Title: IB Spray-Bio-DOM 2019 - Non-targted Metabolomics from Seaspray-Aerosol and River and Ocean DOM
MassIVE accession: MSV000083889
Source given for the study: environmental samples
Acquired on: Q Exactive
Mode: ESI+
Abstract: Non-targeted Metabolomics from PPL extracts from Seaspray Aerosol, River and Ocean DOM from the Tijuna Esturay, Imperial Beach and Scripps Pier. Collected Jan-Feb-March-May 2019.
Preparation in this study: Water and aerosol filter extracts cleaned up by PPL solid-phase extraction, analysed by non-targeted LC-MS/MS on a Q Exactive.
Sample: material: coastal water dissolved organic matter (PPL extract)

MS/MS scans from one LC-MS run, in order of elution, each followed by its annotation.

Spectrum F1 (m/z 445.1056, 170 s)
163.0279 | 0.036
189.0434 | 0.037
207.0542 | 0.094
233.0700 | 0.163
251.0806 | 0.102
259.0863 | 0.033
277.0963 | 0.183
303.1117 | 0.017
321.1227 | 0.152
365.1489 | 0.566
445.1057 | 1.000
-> No confident match or formula.

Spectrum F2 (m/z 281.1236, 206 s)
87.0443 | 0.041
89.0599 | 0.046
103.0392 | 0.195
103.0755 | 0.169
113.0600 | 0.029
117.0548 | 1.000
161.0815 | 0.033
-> The ion is C11H21O8+. Class: Carboxylic acids and derivatives. (p = 1.00).
Fragment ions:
- 117.0548 C5H9O3+ loss of C6H12O5
- 103.0755 C5H11O2+ loss of C6H10O6
- 103.0392 C4H7O3+ loss of C7H14O5
- 89.0599 C4H9O2+ loss of C7H12O6
- 87.0443 C4H7O2+ loss of C7H14O6

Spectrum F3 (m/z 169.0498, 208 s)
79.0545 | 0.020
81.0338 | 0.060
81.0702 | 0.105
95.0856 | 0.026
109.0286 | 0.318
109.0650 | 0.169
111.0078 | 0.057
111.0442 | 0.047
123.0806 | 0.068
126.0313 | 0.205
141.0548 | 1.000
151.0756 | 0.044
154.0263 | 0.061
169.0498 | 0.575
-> Likely formula C8H8O4 ([M+H]+, ion C8H9O4+). (p = 0.82).
Fragment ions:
- 169.0498 precursor
- 141.0548 C7H9O3+ loss of CO
- 126.0313 C6H6O3+•
- 111.0442 C6H7O2+ loss of C2H2O2
- 111.0078 C5H3O3+ loss of C3H6O
- 109.0286 C6H5O2+ loss of C2H4O2
- 81.0702 C6H9+ loss of C2O4
- 81.0338 C5H5O+ loss of C3H4O3
Chance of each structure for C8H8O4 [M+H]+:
- 2,6-Dimethoxyquinone, COC1=CC(=O)C=C(OC)C1=O 30%
- 2,5-Dimethoxy-1,4-benzoquinone, COC1=CC(=O)C(OC)=CC1=O 17%
- 4,5-dimethoxycyclohexa-3,5-diene-1,2-dione, COC1=CC(=O)C(=O)C=C1OC 9%
- 3,5-dimethoxycyclohexa-3,5-diene-1,2-dione, COC1=CC(=O)C(=O)C(OC)=C1 5%
- something else 39%

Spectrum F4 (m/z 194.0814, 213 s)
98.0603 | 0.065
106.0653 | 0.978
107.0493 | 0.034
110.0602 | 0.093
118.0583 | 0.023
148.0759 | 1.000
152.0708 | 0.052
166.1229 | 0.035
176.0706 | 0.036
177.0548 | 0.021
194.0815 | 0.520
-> The ion is C10H12NO3+. Class: Benzene and substituted derivatives. (p = 1.00).
Fragment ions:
- 194.0815 precursor
- 152.0708 C8H10NO2+ loss of C2H2O
- 148.0759 C9H10NO+ loss of CH2O2
- 110.0602 C6H8NO+ loss of C4H4O2
- 106.0653 C7H8N+ loss of C3H4O3
- 98.0603 C5H8NO+ loss of C5H4O2

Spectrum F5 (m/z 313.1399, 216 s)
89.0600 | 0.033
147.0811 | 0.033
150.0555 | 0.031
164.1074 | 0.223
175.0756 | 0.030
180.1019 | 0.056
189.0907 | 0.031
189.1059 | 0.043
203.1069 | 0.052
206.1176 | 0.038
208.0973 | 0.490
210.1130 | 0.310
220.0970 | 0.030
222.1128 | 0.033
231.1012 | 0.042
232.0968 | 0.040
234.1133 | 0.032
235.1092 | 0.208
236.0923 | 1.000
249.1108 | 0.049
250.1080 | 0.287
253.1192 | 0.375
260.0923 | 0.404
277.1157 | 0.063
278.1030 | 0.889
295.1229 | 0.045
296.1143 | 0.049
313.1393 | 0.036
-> The ion is C14H21N2O6+. Class: Carboxylic acids and derivatives. (p = 0.99).
Fragment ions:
- 313.1393 precursor
- 296.1143 C14H18NO6+ loss of NH3
- 278.1030 C14H16NO5+ loss of H2O + NH3
- 260.0923 C14H14NO4+ loss of 2 H2O + NH3
- 253.1192 C12H17N2O4+ loss of C2H4O2
- 250.1080 C13H16NO4+ loss of CH5NO2
- 236.0923 C12H14NO4+ loss of C2H7NO2
- 210.1130 C11H16NO3+ loss of C3H5NO3
- 208.0973 C11H14NO3+ loss of C3H7NO3
- 203.1069 C13H15O2+ loss of CH6N2O4
- 180.1019 C10H14NO2+ loss of C4H7NO4
- 164.1074 C10H14NO+ loss of C4H7NO5

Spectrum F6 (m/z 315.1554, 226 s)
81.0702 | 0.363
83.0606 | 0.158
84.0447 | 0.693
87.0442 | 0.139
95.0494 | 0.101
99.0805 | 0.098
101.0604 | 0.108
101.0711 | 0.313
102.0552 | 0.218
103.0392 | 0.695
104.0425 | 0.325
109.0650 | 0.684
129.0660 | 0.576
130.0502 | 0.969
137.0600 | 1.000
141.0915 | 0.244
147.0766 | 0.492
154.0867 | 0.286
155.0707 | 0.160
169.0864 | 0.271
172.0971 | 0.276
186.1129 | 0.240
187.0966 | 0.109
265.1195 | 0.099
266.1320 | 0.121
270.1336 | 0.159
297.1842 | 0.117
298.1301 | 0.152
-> Likely formula C14H22N2O6 ([M+H]+, ion C14H23N2O6+). Class: Carboxylic acids and derivatives. (p = 0.94).
Fragment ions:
- 270.1336 C13H20NO5+ loss of CH3NO
- 265.1195 C13H17N2O4+ loss of CH6O2
- 187.0966 C9H15O4+ loss of C5H8N2O2
- 186.1129 C9H16NO3+ loss of C5H7NO3
- 172.0971 C8H14NO3+ loss of C6H9NO3
- 169.0864 C9H13O3+ loss of C5H10N2O3
- 155.0707 C8H11O3+ loss of C6H12N2O3
- 154.0867 C8H12NO2+ loss of C6H11NO4
- 147.0766 C5H11N2O3+ loss of C9H12O3
- 141.0915 C8H13O2+ loss of C6H10N2O4
- 137.0600 C8H9O2+ loss of C6H14N2O4
- 130.0502 C5H8NO3+ loss of C9H15NO3
- 129.0660 C5H9N2O2+ loss of C9H14O4
- 109.0650 C7H9O+
- 103.0392 C4H7O3+
- 102.0552 C4H8NO2+
- 101.0711 C4H9N2O+
- 101.0604 C5H9O2+
- 99.0805 C6H11O+
- 95.0494 C6H7O+
- 87.0442 C4H7O2+
- 84.0447 C4H6NO+
- 83.0606 C4H7N2+
- 81.0702 C6H9+

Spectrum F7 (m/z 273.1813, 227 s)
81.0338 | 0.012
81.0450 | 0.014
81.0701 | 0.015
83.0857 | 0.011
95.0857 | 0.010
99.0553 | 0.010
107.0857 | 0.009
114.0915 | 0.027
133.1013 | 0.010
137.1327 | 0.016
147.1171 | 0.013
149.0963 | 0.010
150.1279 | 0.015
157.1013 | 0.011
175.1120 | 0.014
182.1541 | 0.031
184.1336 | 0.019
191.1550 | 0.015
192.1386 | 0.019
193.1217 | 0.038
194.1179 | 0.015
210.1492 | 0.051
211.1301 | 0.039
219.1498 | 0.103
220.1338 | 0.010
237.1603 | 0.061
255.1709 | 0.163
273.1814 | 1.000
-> Likely formula C13H24N2O4 ([M+H]+, ion C13H25N2O4+). (p = 0.88).
Fragment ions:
- 273.1814 precursor
- 255.1709 C13H23N2O3+ loss of H2O
- 237.1603 C13H21N2O2+ loss of 2 H2O
- 220.1338 C13H18NO2+ loss of 2 H2O + NH3
- 219.1498 C13H19N2O+ loss of 3 H2O
- 210.1492 C12H20NO2+ loss of CH5NO2
- 194.1179 C11H16NO2+ loss of C2H9NO2
- 193.1217 C12H17O2+ loss of CH8N2O2
- 192.1386 C12H18NO+ loss of CH7NO3
- 191.1550 C12H19N2+ loss of CH6O4
- 184.1336 C10H18NO2+ loss of C3H7NO2
- 182.1541 C11H20NO+ loss of C2H5NO3
- 175.1120 C12H15O+ loss of CH10N2O3
- 157.1013 C12H13+ loss of CH12N2O4
- 150.1279 C10H16N+ loss of C3H9NO4
- 149.0963 C10H13O+ loss of C3H12N2O3
- 147.1171 C11H15+ loss of C2H10N2O4
- 137.1327 C10H17+ loss of C3H8N2O4
- 133.1013 C10H13+ loss of C3H12N2O4
- 114.0915 C6H12NO+ loss of C7H13NO3
- 107.0857 C8H11+ loss of C5H14N2O4
- 99.0553 C4H7N2O+ loss of C9H18O3
- 95.0857 C7H11+ loss of C6H14N2O4
- 83.0857 C6H11+ loss of C7H14N2O4
- 81.0701 C6H9+ loss of C7H16N2O4
- 81.0450 C4H5N2+ loss of C9H20O4
- 81.0338 C5H5O+ loss of C8H20N2O3

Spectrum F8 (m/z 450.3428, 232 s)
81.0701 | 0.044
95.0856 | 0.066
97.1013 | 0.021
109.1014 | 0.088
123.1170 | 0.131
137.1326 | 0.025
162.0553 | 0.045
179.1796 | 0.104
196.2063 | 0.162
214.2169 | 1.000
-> Level 4: C23H48NO7+.
Fragment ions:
- 214.2169 C13H28NO+
- 196.2063 C13H26N+
- 179.1796 C13H23+
- 162.0553 C9H8NO2+
- 123.1170 C9H15+
- 109.1014 C8H13+
- 95.0856 C7H11+
- 81.0701 C6H9+
